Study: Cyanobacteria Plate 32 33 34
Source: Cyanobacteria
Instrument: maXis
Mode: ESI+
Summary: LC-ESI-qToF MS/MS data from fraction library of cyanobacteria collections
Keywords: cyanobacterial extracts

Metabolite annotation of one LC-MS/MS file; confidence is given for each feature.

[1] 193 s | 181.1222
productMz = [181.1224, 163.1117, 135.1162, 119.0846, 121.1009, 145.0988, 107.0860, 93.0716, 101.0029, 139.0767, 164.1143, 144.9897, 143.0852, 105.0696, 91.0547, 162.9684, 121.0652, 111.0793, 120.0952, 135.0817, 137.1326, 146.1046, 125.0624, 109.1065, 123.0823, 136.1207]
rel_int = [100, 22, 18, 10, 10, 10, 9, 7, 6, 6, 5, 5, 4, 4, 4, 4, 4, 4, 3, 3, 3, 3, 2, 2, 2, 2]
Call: C11H17O2+; most likely C11H16O2 as [M+H]+. No structure assigned. Confidence 0.95.
Ranked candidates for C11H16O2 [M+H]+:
- Dihydroactinidiolide, CC1(C)CCCC2(C)OC(=O)C=C12, p=0.41
- 3,6,6-trimethyl-4,5,7,7a-tetrahydro-1-benzofuran-2-one, CC1=C2CCC(C)(C)CC2OC1=O, p=0.14
- 3,4-dimethyl-1-oxaspiro[4.5]dec-3-en-2-one, CC1=C(C)C2(CCCCC2)OC1=O, p=0.12
- 5-(but-3-en-1-yl)-3-propylfuran-2(5H)-one, C=CCCC1C=C(CCC)C(=O)O1, p=0.03
- none of these, p=0.30

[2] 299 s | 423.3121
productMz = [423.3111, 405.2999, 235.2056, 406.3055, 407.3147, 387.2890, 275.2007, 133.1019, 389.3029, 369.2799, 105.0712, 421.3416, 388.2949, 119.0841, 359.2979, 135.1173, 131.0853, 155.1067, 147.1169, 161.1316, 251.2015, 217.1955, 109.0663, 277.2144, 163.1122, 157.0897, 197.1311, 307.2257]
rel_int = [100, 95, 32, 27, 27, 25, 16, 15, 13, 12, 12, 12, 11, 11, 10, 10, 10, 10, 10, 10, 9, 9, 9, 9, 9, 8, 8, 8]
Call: Composition C25H43O5+; not identified further. Confidence 0.98.

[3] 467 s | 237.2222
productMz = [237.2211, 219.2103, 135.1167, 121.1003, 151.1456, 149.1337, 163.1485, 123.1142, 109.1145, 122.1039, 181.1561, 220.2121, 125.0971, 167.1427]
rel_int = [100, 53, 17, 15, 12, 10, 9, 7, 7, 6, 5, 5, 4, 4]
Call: Composition C16H29O+; not identified further. Confidence 1.00.

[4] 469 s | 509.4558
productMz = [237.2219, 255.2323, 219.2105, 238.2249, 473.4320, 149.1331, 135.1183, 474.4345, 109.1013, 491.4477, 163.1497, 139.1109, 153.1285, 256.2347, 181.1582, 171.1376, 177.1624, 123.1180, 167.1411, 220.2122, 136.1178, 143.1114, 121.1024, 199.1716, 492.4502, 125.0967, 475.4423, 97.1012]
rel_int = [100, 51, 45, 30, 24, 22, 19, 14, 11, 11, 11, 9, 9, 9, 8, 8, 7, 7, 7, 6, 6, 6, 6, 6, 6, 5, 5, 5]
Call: Composition C32H61O4+; not identified further. Confidence 1.00.
